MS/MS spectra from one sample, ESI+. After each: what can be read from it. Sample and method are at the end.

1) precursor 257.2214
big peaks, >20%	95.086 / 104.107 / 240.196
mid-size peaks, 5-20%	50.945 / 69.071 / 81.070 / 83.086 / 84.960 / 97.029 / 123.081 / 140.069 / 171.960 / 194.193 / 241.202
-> Ion formula C14H29N2O2+; adduct and structure open. Estimated probability 0.94. RT 217 s.
Annotated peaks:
- 69.071 C5H9+
- 81.070 C6H9+
- 83.086 C6H11+
- 95.086 C7H11+
- 97.029 C5H5O2+
- 104.107 C5H14NO+
- 123.081 C8H11O+
- 240.196 C14H26NO2+

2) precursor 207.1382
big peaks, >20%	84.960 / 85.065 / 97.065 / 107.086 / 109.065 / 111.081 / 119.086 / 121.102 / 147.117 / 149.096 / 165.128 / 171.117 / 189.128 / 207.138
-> Ion formula C13H19O2+; adduct and structure open. Estimated probability 1.00. RT 227 s.
Annotated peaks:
- 85.065 C5H9O+
- 97.065 C6H9O+
- 107.086 C8H11+
- 109.065 C7H9O+
- 111.081 C7H11O+
- 119.086 C9H11+
- 121.102 C9H13+
- 147.117 C11H15+
- 149.096 C10H13O+
- 165.128 C11H17O+
- 171.117 C13H15+
- 189.128 C13H17O+
- 207.138 C13H19O2+ (precursor)

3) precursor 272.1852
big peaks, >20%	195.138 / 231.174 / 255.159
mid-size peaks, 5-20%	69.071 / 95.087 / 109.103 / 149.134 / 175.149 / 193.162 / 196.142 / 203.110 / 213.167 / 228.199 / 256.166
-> Likely formula C14H22O4 ([M+NH4]+, ion C14H26NO4+). Estimated probability 0.93. RT 255 s.
Chance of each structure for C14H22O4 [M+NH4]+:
- 16% CCC1(C(C)C)OC(=O)C(=C(C)OC(C)=O)C1C
- 6% CC(C)(C)CC(C)(C)C1=CC(=O)OC1CC(=O)O
- 5% CCC1(CC)OC(=O)C(=C(C)OC(C)=O)C1(C)C
- 73% other
Annotated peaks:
- 69.071 C5H9+
- 95.087 C7H11+
- 175.149 C13H19+
- 195.138 C12H19O2+
- 255.159 C14H23O4+

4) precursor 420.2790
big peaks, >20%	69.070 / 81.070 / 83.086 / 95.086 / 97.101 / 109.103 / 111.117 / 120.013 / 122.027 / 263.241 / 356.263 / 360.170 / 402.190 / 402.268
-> Likely formula C21H41NO5S ([M+H]+, ion C21H42NO5S+). Estimated probability 0.95. RT 258 s.
Annotated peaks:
- 69.070 C5H9+
- 81.070 C6H9+
- 83.086 C6H11+
- 95.086 C7H11+
- 97.101 C7H13+
- 111.117 C8H15+
- 122.027 C3H8NO2S+
- 356.263 C20H38NO2S+
- 402.268 C21H40NO4S+

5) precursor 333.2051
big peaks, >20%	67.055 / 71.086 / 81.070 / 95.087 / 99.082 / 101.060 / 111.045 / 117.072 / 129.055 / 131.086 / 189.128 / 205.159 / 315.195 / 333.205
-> Ion formula C20H29O4+; adduct and structure open. Estimated probability 0.99. RT 261 s.
Annotated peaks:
- 67.055 C5H7+
- 71.086 C5H11+
- 81.070 C6H9+
- 95.087 C7H11+
- 99.082 C6H11O+
- 101.060 C5H9O2+
- 129.055 C6H9O3+
- 131.086 C10H11+
- 189.128 C13H17O+
- 205.159 C14H21O+
- 315.195 C20H27O3+
- 333.205 C20H29O4+ (precursor)

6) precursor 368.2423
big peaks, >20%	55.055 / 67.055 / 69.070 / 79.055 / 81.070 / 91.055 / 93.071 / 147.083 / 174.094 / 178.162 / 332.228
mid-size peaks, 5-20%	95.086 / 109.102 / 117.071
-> Ion formula C20H34NO5+; adduct and structure open. Estimated probability 0.97. RT 262 s.
Annotated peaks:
- 55.055 C4H7+
- 67.055 C5H7+
- 69.070 C5H9+
- 79.055 C6H7+
- 81.070 C6H9+
- 91.055 C7H7+
- 93.071 C7H9+
- 95.086 C7H11+
- 109.102 C8H13+
- 117.071 C9H9+

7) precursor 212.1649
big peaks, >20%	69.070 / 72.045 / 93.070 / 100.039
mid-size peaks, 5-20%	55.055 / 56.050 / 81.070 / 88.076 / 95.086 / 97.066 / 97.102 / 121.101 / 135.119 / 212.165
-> Ion formula C12H22NO2+; adduct and structure open. Estimated probability 0.99. RT 266 s.
Annotated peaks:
- 55.055 C4H7+
- 56.050 C3H6N+
- 69.070 C5H9+
- 72.045 C3H6NO+
- 81.070 C6H9+
- 88.076 C4H10NO+
- 93.070 C7H9+
- 95.086 C7H11+
- 97.066 C6H9O+
- 97.102 C7H13+
- 100.039 C4H6NO2+
- 121.101 C9H13+
- 212.165 C12H22NO2+ (precursor)

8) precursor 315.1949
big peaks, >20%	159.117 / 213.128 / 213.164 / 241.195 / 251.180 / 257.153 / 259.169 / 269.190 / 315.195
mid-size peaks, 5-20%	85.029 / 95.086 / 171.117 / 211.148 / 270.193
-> Ion formula C20H27O3+; adduct and structure open. Estimated probability 1.00. RT 267 s.
Chance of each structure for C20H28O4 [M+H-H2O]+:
- 7% Gibberellin A12, C=C1CC23CC1CCC2C1(C)CCCC(C)(C(=O)O)C1C3C(=O)O
- 4% CC(C)(O)c1ccc2c(c1)C(O)CC1C(C)(C(=O)O)CCCC21C
- 89% other
Annotated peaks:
- 85.029 C4H5O2+
- 95.086 C7H11+
- 159.117 C12H15+
- 171.117 C13H15+
- 211.148 C16H19+
- 213.128 C15H17O+
- 213.164 C16H21+
- 241.195 C18H25+
- 251.180 C19H23+
- 257.153 C17H21O2+
- 259.169 C17H23O2+
- 269.190 C19H25O+
- 315.195 C20H27O3+ (precursor)

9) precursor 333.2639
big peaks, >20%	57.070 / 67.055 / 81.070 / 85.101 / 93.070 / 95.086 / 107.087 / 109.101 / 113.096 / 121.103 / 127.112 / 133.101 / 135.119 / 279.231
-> Likely formula C18H36O5 ([M+H]+, ion C18H37O5+). Likely class: Fatty Acyls. Estimated probability 0.96. RT 269 s.
Chance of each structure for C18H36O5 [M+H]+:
- 5% CCCCCC(O)C(O)CC(O)CCCCCCCCC(=O)O (in silico)
- 4% 9,10,13-trihydroxystearic acid, CCCCCC(O)CCC(O)C(O)CCCCCCCC(=O)O
- 3% 9,12,13-trihydroxyoctadecanoic acid, CCCCCC(O)C(O)CCC(O)CCCCCCCC(=O)O (in silico)
- 88% other
Annotated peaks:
- 57.070 C4H9+
- 67.055 C5H7+
- 81.070 C6H9+
- 85.101 C6H13+
- 93.070 C7H9+
- 95.086 C7H11+
- 109.101 C8H13+
- 113.096 C7H13O+
- 127.112 C8H15O+
- 133.101 C10H13+
- 279.231 C18H31O2+

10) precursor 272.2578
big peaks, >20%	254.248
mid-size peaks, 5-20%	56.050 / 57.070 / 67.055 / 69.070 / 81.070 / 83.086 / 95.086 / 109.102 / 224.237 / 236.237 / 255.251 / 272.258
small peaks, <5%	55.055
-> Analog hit: SPB 17:1;O2 | [M+H]+ | delta -14.0157 | -CH2. Ion C16H34NO2+, neutral C16H33NO2. Reads as one CH2 fewer (demethylated form or lower homolog). Treat the relationship as a lead only. RT 272 s.
Annotated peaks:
- 55.055 C4H7+
- 56.050 C3H6N+
- 57.070 C4H9+
- 67.055 C5H7+
- 69.070 C5H9+
- 81.070 C6H9+
- 83.086 C6H11+
- 95.086 C7H11+
- 109.102 C8H13+
- 224.237 C15H30N+
- 236.237 C16H30N+
- 254.248 C16H32NO+
- 272.258 C16H34NO2+ (precursor)

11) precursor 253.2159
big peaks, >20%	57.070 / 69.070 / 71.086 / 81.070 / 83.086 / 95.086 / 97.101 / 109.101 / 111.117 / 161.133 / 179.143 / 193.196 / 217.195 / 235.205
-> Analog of FA 14:1; mass difference +26.0157, +C2H2. Ion C16H29O2+, neutral C16H28O2. Likely change: C2H2 more (two carbons and a double bond). The link is tentative. RT 284 s.
Annotated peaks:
- 57.070 C4H9+
- 69.070 C5H9+
- 71.086 C5H11+
- 81.070 C6H9+
- 83.086 C6H11+
- 95.086 C7H11+
- 97.101 C7H13+
- 109.101 C8H13+
- 111.117 C8H15+
- 179.143 C12H19O+
- 217.195 C16H25+
- 235.205 C16H27O+

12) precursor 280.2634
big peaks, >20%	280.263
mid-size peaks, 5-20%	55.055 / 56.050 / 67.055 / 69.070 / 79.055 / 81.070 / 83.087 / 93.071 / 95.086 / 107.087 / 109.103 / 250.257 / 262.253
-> Ion formula C18H34NO+; adduct and structure open. Estimated probability 0.99. RT 284 s.
Annotated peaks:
- 55.055 C4H7+
- 56.050 C3H6N+
- 67.055 C5H7+
- 69.070 C5H9+
- 79.055 C6H7+
- 81.070 C6H9+
- 83.087 C6H11+
- 93.071 C7H9+
- 95.086 C7H11+
- 107.087 C8H11+
- 262.253 C18H32N+
- 280.263 C18H34NO+ (precursor)

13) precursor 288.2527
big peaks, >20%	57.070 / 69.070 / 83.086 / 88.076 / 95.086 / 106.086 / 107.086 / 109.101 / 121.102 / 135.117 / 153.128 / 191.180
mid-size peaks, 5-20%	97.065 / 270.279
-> Ion formula C16H34NO3+; adduct and structure open. Estimated probability 1.00. RT 292 s.
Chance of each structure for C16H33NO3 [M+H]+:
- 12% Lauryl diethanolamide, CCCCCCCCCCCC(=O)N(CCO)CCO
- 3% N-(1,3-dihydroxy-2-methylpropan-2-yl)dodecanamide, CCCCCCCCCCCC(=O)NC(C)(CO)CO
- 85% other
Annotated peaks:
- 57.070 C4H9+
- 69.070 C5H9+
- 83.086 C6H11+
- 88.076 C4H10NO+
- 95.086 C7H11+
- 97.065 C6H9O+
- 106.086 C4H12NO2+
- 107.086 C8H11+
- 109.101 C8H13+
- 121.102 C9H13+
- 135.117 C10H15+
- 153.128 C10H17O+
- 191.180 C14H23+

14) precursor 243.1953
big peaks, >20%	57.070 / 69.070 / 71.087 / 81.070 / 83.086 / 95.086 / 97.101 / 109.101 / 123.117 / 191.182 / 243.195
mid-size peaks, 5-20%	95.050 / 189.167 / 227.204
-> Likely formula C14H26O3 ([M+H]+, ion C14H27O3+). Estimated probability 0.88. RT 294 s.
Chance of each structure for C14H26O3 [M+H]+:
- 11% 13-keto myristic acid, CC(=O)CCCCCCCCCCCC(=O)O
- 89% other
Annotated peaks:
- 57.070 C4H9+
- 69.070 C5H9+
- 71.087 C5H11+
- 81.070 C6H9+
- 83.086 C6H11+
- 95.050 C6H7O+
- 95.086 C7H11+
- 97.101 C7H13+
- 109.101 C8H13+
- 123.117 C9H15+
- 243.195 C14H27O3+ (precursor)

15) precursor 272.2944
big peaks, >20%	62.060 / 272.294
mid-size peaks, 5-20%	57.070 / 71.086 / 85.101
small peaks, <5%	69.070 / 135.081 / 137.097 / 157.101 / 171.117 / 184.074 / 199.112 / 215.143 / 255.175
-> Likely formula C17H37NO ([M+H]+, ion C17H38NO+). Estimated probability 0.92. RT 298 s.
Annotated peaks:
- 57.070 C4H9+
- 62.060 C2H8NO+
- 69.070 C5H9+
- 71.086 C5H11+
- 85.101 C6H13+
- 272.294 C17H38NO+ (precursor)

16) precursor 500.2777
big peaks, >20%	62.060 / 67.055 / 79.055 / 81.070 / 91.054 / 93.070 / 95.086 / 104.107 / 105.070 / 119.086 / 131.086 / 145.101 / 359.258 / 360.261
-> Ion formula C25H43NO7P+; adduct and structure open. Likely class: Glycerophospholipids. Estimated probability 1.00. RT 298 s.
Annotated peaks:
- 62.060 C2H8NO+
- 67.055 C5H7+
- 79.055 C6H7+
- 81.070 C6H9+
- 91.054 C7H7+
- 93.070 C7H9+
- 95.086 C7H11+
- 104.107 C5H14NO+
- 105.070 C8H9+
- 119.086 C9H11+
- 131.086 C10H11+
- 145.101 C11H13+
- 359.258 C23H35O3+

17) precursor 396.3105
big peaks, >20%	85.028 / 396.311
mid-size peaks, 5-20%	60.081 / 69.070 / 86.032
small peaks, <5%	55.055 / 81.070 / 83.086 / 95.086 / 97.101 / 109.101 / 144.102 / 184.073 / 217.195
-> Ion formula C23H42NO4+; adduct and structure open. Likely class: Fatty Acyls. Estimated probability 1.00. RT 298 s.
Annotated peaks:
- 60.081 C3H10N+
- 69.070 C5H9+
- 85.028 C4H5O2+
- 396.311 C23H42NO4+ (precursor)

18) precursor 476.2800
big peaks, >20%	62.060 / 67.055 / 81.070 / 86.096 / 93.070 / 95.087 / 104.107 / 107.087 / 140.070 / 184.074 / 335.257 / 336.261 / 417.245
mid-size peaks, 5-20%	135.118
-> The ion is best explained as C23H43NO7P+. RT 299 s.
Annotated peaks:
- 62.060 C2H8NO+
- 67.055 C5H7+
- 81.070 C6H9+
- 86.096 C5H12N+
- 93.070 C7H9+
- 95.087 C7H11+
- 104.107 C5H14NO+
- 140.070 C7H10NO2+
- 184.074 C5H15NO4P+
- 335.257 C21H35O3+

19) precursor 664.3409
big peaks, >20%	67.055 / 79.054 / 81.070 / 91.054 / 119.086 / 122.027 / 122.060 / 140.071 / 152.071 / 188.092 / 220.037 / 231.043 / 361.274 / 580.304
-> Likely formula C31H54NO12P ([M+H]+, ion C31H55NO12P+). Estimated probability 0.91. RT 301 s.
Chance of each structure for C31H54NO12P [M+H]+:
- 14% CCCCCC=CCC=CCC=CCC=CCCCC(=O)OC(CO)COP(=O)(O)OCCNCC1(O)OCC(O)C(O)C1O (in silico)
- 8% CCCCCC=CCC=CCC=CCC=CCCCC(=O)OCC(O)COP(=O)(O)OCCNCC1(O)OCC(O)C(O)C1O (in silico)
- 78% other
Annotated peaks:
- 67.055 C5H7+
- 79.054 C6H7+
- 81.070 C6H9+
- 91.054 C7H7+
- 119.086 C9H11+
- 122.060 C7H8NO+
- 140.071 C7H10NO2+
- 152.071 C8H10NO2+
- 188.092 C8H14NO4+
- 220.037 C7H11NO5P+
- 361.274 C23H37O3+
- 580.304 C30H47NO8P+

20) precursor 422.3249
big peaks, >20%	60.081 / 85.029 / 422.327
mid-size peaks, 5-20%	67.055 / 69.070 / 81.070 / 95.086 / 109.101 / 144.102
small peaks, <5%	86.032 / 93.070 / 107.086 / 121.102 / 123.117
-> CAR 18:3, C25H43NO4, [M+H]+; acylcarnitine by its class-specific fragments. RT 304 s.
Annotated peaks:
- 60.081 C3H10N+
- 67.055 C5H7+
- 69.070 C5H9+
- 81.070 C6H9+
- 85.029 C4H5O2+
- 93.070 C7H9+
- 95.086 C7H11+
- 109.101 C8H13+
- 121.102 C9H13+
- 144.102 C7H14NO2+
- 422.327 C25H44NO4+ (precursor)

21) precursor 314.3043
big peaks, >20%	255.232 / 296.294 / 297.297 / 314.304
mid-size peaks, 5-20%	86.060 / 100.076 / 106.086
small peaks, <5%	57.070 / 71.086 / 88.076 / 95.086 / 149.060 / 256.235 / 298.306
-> Likely formula C19H39NO2 ([M+H]+, ion C19H40NO2+). Estimated probability 0.86. RT 304 s.
Annotated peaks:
- 86.060 C4H8NO+
- 100.076 C5H10NO+
- 106.086 C4H12NO2+
- 255.232 C16H31O2+
- 296.294 C19H38NO+
- 314.304 C19H40NO2+ (precursor)

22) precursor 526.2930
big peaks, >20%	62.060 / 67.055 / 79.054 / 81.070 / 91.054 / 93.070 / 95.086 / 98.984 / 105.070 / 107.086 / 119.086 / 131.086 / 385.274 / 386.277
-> Ion formula C27H45NO7P+; adduct and structure open. Likely class: Glycerophospholipids. Estimated probability 1.00. RT 305 s.
Annotated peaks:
- 62.060 C2H8NO+
- 67.055 C5H7+
- 79.054 C6H7+
- 81.070 C6H9+
- 91.054 C7H7+
- 93.070 C7H9+
- 95.086 C7H11+
- 98.984 H4O4P+
- 105.070 C8H9+
- 107.086 C8H11+
- 119.086 C9H11+
- 131.086 C10H11+
- 385.274 C25H37O3+

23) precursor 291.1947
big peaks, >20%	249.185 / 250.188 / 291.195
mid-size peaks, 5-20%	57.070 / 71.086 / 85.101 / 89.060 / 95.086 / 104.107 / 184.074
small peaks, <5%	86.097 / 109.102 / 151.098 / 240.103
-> Ion formula C18H27O3+; adduct and structure open. Estimated probability 0.98. RT 310 s.
Annotated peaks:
- 57.070 C4H9+
- 71.086 C5H11+
- 85.101 C6H13+
- 95.086 C7H11+
- 249.185 C16H25O2+
- 291.195 C18H27O3+ (precursor)

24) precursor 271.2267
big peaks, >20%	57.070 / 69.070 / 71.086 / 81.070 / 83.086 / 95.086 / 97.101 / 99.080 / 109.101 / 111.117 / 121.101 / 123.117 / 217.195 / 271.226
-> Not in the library, but it fragments like FA 16:1 offset by +15.9949 = +O. Formula C16H30O3, [M+H]+. Probably an extra oxygen (hydroxylated or oxidized form); the site is not known. The link is tentative. RT 316 s.
Annotated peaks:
- 57.070 C4H9+
- 69.070 C5H9+
- 71.086 C5H11+
- 81.070 C6H9+
- 83.086 C6H11+
- 95.086 C7H11+
- 97.101 C7H13+
- 99.080 C6H11O+
- 109.101 C8H13+
- 111.117 C8H15+
- 121.101 C9H13+
- 123.117 C9H15+
- 271.226 C16H31O3+ (precursor)

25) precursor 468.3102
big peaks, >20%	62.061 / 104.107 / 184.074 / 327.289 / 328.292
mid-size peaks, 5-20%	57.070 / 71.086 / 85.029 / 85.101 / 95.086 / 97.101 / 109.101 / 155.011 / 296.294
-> Ion formula C22H47NO7P+; adduct and structure open. Likely class: Glycerophospholipids. Estimated probability 1.00. RT 319 s.
Annotated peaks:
- 57.070 C4H9+
- 62.061 C2H8NO+
- 71.086 C5H11+
- 85.029 C4H5O2+
- 85.101 C6H13+
- 95.086 C7H11+
- 97.101 C7H13+
- 104.107 C5H14NO+
- 109.101 C8H13+
- 155.011 C3H8O5P+
- 184.074 C5H15NO4P+
- 296.294 C19H38NO+
- 327.289 C20H39O3+

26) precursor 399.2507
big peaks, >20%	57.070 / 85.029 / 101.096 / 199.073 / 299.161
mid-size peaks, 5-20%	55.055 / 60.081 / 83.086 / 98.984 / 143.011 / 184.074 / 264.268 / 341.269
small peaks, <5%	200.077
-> [M+H]+ of C18H39O7P: Tri(butoxyethyl)phosphate, CCCCOCCOP(=O)(OCCOCCCC)OCCOCCCC. Likely class: Organic phosphoric acids and derivatives. Estimated probability 0.92. RT 320 s.
Chance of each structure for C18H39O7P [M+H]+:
- 92% Tri(butoxyethyl)phosphate, CCCCOCCOP(=O)(OCCOCCCC)OCCOCCCC
- 8% other
Annotated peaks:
- 55.055 C4H7+
- 57.070 C4H9+ (*CCCC)
- 83.086 C6H11+
- 85.029 C4H5O2+
- 98.984 H4O4P+
- 101.096 C6H13O+ (*CCOCCCC)
- 143.011 C2H8O5P+
- 184.074 C9H12O4+•
- 199.073 C6H16O5P+
- 299.161 C12H28O6P+ (*OP(=O)(OCCOCCCC)OCCOCCCC)

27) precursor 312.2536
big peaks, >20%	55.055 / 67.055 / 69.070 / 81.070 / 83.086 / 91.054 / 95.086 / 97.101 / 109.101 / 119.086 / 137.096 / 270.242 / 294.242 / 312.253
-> Ion formula C18H34NO3+; adduct and structure open. Estimated probability 0.98. RT 321 s.
Annotated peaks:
- 55.055 C4H7+
- 67.055 C5H7+
- 69.070 C5H9+
- 81.070 C6H9+
- 83.086 C6H11+
- 91.054 C7H7+
- 95.086 C7H11+
- 97.101 C7H13+
- 109.101 C8H13+
- 119.086 C9H11+
- 137.096 C9H13O+
- 270.242 C16H32NO2+
- 294.242 C18H32NO2+
- 312.253 C18H34NO3+ (precursor)

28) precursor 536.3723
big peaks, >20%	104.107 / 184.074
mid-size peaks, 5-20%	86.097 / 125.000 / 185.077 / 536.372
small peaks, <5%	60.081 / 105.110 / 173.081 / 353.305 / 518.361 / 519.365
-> Fragments are those of a lysophosphatidylcholine. Mass fits LPC 19:1, C27H54NO7P, as [M+H]+. RT 323 s.
Annotated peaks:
- 60.081 C3H10N+
- 86.097 C5H12N+
- 104.107 C5H14NO+
- 125.000 C2H6O4P+
- 184.074 C5H15NO4P+
- 536.372 C27H55NO7P+ (precursor)

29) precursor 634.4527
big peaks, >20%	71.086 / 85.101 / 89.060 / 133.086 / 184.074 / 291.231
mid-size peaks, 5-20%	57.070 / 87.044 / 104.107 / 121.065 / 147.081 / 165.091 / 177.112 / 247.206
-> Ion formula C33H64NO10+; adduct and structure open. Estimated probability 1.00. RT 326 s.
Annotated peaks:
- 57.070 C4H9+
- 71.086 C5H11+
- 85.101 C6H13+
- 87.044 C4H7O2+
- 89.060 C4H9O2+
- 121.065 C8H9O+
- 133.086 C6H13O3+
- 147.081 C10H11O+
- 165.091 C10H13O2+
- 177.112 C8H17O4+
- 184.074 C9H12O4+•
- 247.206 C17H27O+
- 291.231 C19H31O2+

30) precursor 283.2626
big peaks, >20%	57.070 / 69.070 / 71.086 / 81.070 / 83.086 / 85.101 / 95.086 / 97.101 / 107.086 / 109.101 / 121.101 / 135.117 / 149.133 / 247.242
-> Best ion formula, uncertain: C18H35O2+. Estimated probability 0.80. RT 329 s.
Annotated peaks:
- 57.070 C4H9+
- 69.070 C5H9+
- 71.086 C5H11+
- 81.070 C6H9+
- 83.086 C6H11+
- 85.101 C6H13+
- 95.086 C7H11+
- 97.101 C7H13+
- 107.086 C8H11+
- 109.101 C8H13+
- 121.101 C9H13+
- 135.117 C10H15+
- 149.133 C11H17+
- 247.242 C18H31+

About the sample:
Sample origin: Mus musculus
Instrument: Q-Exactive
Study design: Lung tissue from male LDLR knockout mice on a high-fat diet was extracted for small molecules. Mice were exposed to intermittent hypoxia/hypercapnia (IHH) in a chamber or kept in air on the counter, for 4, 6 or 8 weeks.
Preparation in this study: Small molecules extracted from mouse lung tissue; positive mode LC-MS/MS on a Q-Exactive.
Sample: method: positive mode LC-MS/MS, Q-Exactive; medium: high-fat diet; material: lung tissue; genotype: LDLR knockout
Data set: Mouse Lung Tissue Extract
Tags: Mouse, Lung
Repository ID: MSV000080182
